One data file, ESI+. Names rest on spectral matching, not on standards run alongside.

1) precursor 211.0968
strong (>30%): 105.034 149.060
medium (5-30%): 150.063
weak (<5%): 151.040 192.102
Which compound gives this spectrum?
Peaks explained: 149.060 C9H9O2+, 105.034 C7H5O+. Likely formula C11H14O4 ([M+H]+, ion C11H15O4+). Class: Benzene and substituted derivatives. RT = 8 s.
Ranked candidates for C11H14O4 [M+H]+: 2-(2-Hydroxyethoxy)ethyl benzoate, O=C(OCCOCCO)c1ccccc1 (0.57) | other (0.43)

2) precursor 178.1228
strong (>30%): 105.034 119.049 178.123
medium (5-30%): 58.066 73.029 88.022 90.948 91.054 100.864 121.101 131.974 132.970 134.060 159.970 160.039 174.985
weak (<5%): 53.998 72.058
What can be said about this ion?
Fragments: 134.060 C8H8NO+, 121.101 C9H13+, 119.049 C8H7O+, 105.034 C7H5O+, 91.054 C7H7+, 58.066 C3H8N+. Ion formula C11H16NO+; adduct and structure open. RT = 9 s.
Ranked candidates: trimethyl(phenacyl)azanium, C[N+](C)(C)CC(=O)c1ccccc1 as [M]+ (0.30) | Rebemide, CCN(CC)C(=O)c1ccccc1 as [M+H]+ (0.12) | other (0.58)

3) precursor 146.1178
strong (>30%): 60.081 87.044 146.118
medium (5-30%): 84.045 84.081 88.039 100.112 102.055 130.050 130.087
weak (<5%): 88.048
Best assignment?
Peaks explained: 100.112 C6H14N+, 87.044 C4H7O2+, 84.045 C4H6NO+, 60.081 C3H10N+. Ion formula C7H16NO2+; adduct and structure open. RT = 15 s

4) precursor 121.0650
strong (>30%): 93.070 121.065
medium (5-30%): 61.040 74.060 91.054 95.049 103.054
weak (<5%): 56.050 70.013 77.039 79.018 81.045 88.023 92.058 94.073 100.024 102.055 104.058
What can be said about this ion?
Fragments: 103.054 C8H7+, 93.070 C7H9+, 91.054 C7H7+. Ion formula C8H9O+; adduct and structure open. RT = 16 s

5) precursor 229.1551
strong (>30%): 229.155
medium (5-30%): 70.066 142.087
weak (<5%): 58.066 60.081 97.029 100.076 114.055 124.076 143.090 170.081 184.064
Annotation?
Fragments: 142.087 C7H12NO2+, 70.066 C4H8N+. Ion formula C11H21N2O3+; adduct and structure open. Class: Carboxylic acids and derivatives. RT = 16 s

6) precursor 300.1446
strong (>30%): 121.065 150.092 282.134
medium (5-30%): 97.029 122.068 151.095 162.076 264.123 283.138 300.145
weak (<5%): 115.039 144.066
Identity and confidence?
Fragments: 282.134 C14H20NO5+, 150.092 C9H12NO+, 121.065 C8H9O+. Likely formula C14H21NO6 ([M+H]+, ion C14H22NO6+). RT = 23 s.
Ranked candidates for C14H21NO6 [M+H]+: OCC1OC(O)(CNCCc2ccc(O)cc2)C(O)C1O (in silico) (0.07) | O=C(CNCCc1ccc(O)cc1)C(O)C(O)C(O)CO (in silico) (0.07) | other (0.86)

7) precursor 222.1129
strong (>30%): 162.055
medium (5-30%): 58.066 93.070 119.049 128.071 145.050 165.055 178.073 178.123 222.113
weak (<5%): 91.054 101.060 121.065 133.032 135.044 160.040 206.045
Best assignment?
Ion formula C12H16NO3+; adduct and structure open. RT = 25 s

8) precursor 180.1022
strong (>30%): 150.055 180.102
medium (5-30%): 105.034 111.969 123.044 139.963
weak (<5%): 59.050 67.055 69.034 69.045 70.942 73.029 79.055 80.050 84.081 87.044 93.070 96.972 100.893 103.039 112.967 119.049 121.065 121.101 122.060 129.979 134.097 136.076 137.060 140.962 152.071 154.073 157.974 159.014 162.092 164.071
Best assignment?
Peaks explained: 150.055 C8H8NO2+, 136.076 C8H10NO+, 123.044 C7H7O2+, 122.060 C7H8NO+, 121.065 C8H9O+, 105.034 C7H5O+. Ion formula C10H14NO2+; adduct and structure open. RT = 26 s

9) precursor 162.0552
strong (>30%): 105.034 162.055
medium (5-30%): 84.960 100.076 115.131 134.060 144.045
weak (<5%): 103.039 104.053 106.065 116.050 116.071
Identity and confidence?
Peaks explained: 144.045 C9H6NO+, 134.060 C8H8NO+, 105.034 C7H5O+. Ion formula C9H8NO2+; adduct and structure open. RT = 26 s.
Ranked candidates for C9H9NO3 [M+H-H2O]+: Hippuric acid, O=C(O)CNC(=O)c1ccccc1 (0.30) | other (0.70)

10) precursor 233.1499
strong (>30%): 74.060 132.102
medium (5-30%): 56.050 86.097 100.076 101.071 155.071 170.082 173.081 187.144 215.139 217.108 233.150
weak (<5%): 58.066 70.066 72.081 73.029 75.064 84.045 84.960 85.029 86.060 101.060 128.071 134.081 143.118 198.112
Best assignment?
Assigned ions: 187.144 C9H19N2O2+, 132.102 C6H14NO2+, 86.097 C5H12N+, 74.060 C3H8NO+. Likely formula C10H20N2O4 ([M+H]+, ion C10H21N2O4+). Class: Carboxylic acids and derivatives. RT = 28 s.
Ranked candidates for C10H20N2O4 [M+H]+: Threonylleucine, CC(C)CC(NC(=O)C(N)C(C)O)C(=O)O (0.21) | Thr-Ile, CCC(C)C(NC(=O)C(N)C(C)O)C(=O)O (0.04) | other (0.75)

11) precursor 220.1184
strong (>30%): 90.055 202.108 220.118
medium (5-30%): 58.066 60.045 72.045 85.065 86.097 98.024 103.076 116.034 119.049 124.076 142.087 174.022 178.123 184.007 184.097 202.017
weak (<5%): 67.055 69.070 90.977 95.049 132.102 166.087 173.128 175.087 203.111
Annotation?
C9H17NO5, [M+H]+: pantothenic acid or an isomer (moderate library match). CC(C)(CO)C(O)C(=O)NCCC(=O)O. RT = 30 s

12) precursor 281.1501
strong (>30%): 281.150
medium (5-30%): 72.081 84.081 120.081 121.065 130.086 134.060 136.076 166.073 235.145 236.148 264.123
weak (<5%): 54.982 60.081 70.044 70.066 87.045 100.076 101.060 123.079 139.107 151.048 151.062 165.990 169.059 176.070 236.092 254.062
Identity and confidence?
Ion formula C14H21N2O4+; adduct and structure open. RT = 30 s

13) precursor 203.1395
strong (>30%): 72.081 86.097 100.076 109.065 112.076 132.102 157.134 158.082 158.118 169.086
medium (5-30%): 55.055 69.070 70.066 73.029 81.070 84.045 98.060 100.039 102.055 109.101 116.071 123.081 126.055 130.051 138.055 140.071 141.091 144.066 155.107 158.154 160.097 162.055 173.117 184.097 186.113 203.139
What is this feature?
Fragment formulas: 158.118 C8H16NO2+, 157.134 C8H17N2O+, 132.102 C6H14NO2+, 100.076 C5H10NO+, 86.097 C5H12N+, 72.081 C4H10N+. Likely formula C9H18N2O3 ([M+H]+, ion C9H19N2O3+). RT = 31 s.
Ranked candidates for C9H18N2O3 [M+H]+: Ala-Leu, CC(C)CC(NC(=O)C(C)N)C(=O)O (0.07) | 2-(3-aminopropanoylamino)-3-methylpentanoic acid, CCC(C)C(NC(=O)CCN)C(=O)O (0.05) | Ala-Ile, CCC(C)C(NC(=O)C(C)N)C(=O)O (0.04) | other (0.84)

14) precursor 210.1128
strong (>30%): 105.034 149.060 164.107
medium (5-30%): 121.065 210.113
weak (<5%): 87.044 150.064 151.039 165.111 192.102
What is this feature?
Assigned ions: 149.060 C9H9O2+, 105.034 C7H5O+. Ion formula C11H16NO3+; adduct and structure open. Class: Benzene and substituted derivatives. RT = 31 s.
Ranked candidates for C11H15NO3 [M+H]+: N,N-bis(2-hydroxyethyl)benzamide, O=C(c1ccccc1)N(CCO)CCO (0.14) | other (0.86)

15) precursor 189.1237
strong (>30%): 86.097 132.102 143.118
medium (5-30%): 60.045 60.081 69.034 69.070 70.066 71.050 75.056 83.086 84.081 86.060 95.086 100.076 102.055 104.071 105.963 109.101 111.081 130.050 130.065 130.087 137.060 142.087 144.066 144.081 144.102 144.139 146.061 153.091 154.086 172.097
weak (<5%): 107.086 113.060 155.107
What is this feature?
Fragments: 143.118 C7H15N2O+, 86.097 C5H12N+. Likely formula C8H16N2O3 ([M+H]+, ion C8H17N2O3+). Class: Carboxylic acids and derivatives. RT = 32 s.
Ranked candidates for C8H16N2O3 [M+H]+: Gly-Ile, CCC(C)C(NC(=O)CN)C(=O)O (0.32) | Gly-Leu, CC(C)CC(NC(=O)CN)C(=O)O (0.10) | other (0.58)

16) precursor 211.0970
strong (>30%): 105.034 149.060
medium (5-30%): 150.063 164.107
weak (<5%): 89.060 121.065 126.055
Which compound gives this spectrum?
Fragment formulas: 149.060 C9H9O2+, 105.034 C7H5O+. Likely formula C11H14O4 ([M+H]+, ion C11H15O4+). RT = 33 s.
Ranked candidates for C11H14O4 [M+H]+: 2-(2-Hydroxyethoxy)ethyl benzoate, O=C(OCCOCCO)c1ccccc1 (0.55) | other (0.45)

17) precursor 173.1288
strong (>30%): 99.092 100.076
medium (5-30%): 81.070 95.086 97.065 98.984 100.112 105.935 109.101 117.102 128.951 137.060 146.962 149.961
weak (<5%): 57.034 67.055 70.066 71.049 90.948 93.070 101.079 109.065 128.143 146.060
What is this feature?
Fragments: 117.102 C5H13N2O+, 100.076 C5H10NO+, 99.092 C5H11N2+, 95.086 C7H11+. Likely formula C8H16N2O2 ([M+H]+, ion C8H17N2O2+). Class: Carboxylic acids and derivatives. RT = 33 s

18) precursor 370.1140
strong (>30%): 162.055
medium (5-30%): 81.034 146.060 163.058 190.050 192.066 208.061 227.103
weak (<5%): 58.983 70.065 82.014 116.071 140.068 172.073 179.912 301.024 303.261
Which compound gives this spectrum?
Peaks explained: 190.050 C10H8NO3+, 162.055 C9H8NO2+. Likely formula C16H19NO9 ([M+H]+, ion C16H20NO9+). RT = 34 s

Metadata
Species: Mus musculus
Instrument: Q Exactive
Study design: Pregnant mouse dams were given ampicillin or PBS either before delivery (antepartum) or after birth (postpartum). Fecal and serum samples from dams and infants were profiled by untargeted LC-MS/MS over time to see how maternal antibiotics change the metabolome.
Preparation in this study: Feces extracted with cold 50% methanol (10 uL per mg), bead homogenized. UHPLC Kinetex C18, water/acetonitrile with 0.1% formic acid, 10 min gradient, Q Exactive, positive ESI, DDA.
Material: feces
Method: C18 positive mode DDA Q Exactive
Title: Maternal Infant Mouse Antibiotics
Tags: antibiotics, milk
